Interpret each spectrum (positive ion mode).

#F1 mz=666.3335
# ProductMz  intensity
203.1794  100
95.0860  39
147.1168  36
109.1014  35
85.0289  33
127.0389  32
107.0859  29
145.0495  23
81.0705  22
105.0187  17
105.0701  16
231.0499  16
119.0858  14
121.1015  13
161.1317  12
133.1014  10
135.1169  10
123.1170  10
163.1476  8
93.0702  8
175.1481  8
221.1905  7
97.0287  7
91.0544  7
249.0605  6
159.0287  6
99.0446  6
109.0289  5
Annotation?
C30H52NO15+; most likely C30H48O15 as [M+NH4]+. No structure assigned. Retention time: 317 s.

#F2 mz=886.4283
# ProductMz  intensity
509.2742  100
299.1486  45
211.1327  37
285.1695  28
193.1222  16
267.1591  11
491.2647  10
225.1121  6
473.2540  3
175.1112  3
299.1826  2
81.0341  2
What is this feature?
Unknown. Retention time: 311 s.

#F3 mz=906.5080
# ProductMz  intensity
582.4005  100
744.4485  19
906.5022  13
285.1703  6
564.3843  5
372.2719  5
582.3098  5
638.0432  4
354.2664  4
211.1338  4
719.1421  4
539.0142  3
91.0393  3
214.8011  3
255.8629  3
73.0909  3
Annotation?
Unknown. Retention time: 310 s.

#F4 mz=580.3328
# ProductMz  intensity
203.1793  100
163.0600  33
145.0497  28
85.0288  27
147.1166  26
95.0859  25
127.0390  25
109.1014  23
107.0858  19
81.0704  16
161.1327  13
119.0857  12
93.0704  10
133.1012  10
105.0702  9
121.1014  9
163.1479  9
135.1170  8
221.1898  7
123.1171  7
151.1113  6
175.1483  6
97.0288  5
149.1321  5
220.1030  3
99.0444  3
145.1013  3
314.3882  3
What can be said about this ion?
C27H50NO12+; most likely C27H46O12 as [M+NH4]+. No structure assigned. Retention time: 309 s.

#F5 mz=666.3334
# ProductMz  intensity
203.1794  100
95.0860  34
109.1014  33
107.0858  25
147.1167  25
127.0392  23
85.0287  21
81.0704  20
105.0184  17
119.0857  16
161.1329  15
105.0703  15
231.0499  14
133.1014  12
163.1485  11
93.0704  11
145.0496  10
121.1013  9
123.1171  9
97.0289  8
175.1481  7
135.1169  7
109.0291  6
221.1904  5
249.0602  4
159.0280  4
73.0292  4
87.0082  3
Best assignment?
C30H52NO15+; most likely C30H48O15 as [M+NH4]+. No structure assigned. Retention time: 316 s.

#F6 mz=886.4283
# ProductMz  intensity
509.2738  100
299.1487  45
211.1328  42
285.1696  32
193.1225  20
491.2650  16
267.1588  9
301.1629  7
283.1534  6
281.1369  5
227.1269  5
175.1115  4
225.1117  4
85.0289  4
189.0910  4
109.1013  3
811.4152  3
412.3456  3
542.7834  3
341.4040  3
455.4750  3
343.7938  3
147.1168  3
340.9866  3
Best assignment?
No confident match or formula. Retention time: 314 s.

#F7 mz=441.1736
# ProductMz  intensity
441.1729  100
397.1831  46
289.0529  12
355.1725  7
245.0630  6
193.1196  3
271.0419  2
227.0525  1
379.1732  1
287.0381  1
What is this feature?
C19H30NaO10+; most likely C19H30O10 as [M+Na]+. No structure assigned. Retention time: 315 s.

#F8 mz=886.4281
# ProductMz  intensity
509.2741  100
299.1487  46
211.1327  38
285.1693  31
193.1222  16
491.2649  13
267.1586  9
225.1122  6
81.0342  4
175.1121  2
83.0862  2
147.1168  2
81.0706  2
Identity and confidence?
Unknown. Retention time: 310 s.

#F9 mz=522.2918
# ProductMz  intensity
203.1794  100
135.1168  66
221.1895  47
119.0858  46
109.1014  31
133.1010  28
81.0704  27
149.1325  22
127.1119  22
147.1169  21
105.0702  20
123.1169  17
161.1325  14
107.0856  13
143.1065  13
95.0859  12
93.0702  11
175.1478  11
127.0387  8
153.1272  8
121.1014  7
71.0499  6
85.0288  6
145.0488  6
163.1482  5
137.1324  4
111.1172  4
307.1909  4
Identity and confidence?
C24H44NO11+; most likely C24H40O11 as [M+NH4]+. No structure assigned. Retention time: 312 s.

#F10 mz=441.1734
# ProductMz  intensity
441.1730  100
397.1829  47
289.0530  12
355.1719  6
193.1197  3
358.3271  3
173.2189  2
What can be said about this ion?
C19H30NaO10+; most likely C19H30O10 as [M+Na]+. No structure assigned. Retention time: 317 s.

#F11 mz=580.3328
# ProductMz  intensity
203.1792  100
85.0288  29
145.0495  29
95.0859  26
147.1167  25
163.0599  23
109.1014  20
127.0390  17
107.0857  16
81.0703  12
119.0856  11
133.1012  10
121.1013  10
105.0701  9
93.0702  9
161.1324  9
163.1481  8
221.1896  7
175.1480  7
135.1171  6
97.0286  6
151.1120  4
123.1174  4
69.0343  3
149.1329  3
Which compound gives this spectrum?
C27H50NO12+; most likely C27H46O12 as [M+NH4]+. No structure assigned. Retention time: 308 s.

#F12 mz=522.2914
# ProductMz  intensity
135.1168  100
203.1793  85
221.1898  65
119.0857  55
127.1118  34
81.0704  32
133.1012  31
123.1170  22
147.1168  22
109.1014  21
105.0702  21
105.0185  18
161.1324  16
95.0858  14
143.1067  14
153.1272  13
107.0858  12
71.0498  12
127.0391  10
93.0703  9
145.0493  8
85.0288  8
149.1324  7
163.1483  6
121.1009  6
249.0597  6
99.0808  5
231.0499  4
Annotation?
C24H44NO11+; most likely C24H40O11 as [M+NH4]+. No structure assigned. Retention time: 309 s.

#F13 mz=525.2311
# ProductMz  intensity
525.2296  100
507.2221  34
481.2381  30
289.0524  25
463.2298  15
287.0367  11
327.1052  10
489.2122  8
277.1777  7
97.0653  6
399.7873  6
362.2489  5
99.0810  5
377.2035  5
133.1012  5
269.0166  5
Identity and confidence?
C24H38NaO11+; most likely C24H38O11 as [M+Na]+. No structure assigned. Retention time: 307 s.

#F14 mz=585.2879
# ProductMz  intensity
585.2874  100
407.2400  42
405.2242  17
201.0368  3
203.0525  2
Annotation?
C27H46NaO12+; most likely C27H46O12 as [M+Na]+. No structure assigned. Retention time: 306 s.

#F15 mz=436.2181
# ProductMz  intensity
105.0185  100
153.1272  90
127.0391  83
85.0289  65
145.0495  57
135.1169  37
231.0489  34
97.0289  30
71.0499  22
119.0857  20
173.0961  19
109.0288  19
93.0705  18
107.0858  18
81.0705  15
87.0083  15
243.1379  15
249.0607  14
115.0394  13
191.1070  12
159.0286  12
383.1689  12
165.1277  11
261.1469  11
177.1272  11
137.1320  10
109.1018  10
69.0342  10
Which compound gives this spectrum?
C19H34NO10+; most likely C19H30O10 as [M+NH4]+. No structure assigned. Retention time: 316 s.

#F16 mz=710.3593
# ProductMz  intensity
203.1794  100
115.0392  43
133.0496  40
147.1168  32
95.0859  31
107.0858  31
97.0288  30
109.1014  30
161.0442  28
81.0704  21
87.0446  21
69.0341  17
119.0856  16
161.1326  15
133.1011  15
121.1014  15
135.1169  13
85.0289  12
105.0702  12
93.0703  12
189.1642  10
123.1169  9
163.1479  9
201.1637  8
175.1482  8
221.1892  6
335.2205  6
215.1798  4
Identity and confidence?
C32H56NO16+; most likely C32H52O16 as [M+NH4]+. No structure assigned. Likely class: Prenol lipids. Retention time: 308 s.

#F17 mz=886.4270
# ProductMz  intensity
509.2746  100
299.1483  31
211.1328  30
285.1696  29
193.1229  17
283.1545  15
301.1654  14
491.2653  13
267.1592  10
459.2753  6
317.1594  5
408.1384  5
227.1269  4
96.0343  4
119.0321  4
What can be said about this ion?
Unknown. Retention time: 317 s.

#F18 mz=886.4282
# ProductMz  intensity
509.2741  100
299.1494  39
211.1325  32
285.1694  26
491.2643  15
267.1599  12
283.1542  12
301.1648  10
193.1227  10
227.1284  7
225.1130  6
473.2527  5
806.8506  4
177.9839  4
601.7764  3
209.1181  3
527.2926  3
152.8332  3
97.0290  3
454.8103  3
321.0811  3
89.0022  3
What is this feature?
Unknown. Retention time: 315 s.

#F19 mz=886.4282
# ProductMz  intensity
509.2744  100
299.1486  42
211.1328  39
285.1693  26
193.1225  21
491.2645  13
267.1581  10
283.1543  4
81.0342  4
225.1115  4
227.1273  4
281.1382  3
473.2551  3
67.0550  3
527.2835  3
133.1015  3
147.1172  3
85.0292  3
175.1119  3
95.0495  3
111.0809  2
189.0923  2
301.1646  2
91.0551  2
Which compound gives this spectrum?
Unknown. Retention time: 313 s.

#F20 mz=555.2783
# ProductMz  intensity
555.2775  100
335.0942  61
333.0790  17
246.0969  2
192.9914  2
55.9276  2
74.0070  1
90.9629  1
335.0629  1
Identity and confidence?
The ion is C26H44NaO11+. Retention time: 317 s.

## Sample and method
Organism or sample type: Malvaviscus arboreus
Mass spectrometer: Orbitrap Fusion
Sample: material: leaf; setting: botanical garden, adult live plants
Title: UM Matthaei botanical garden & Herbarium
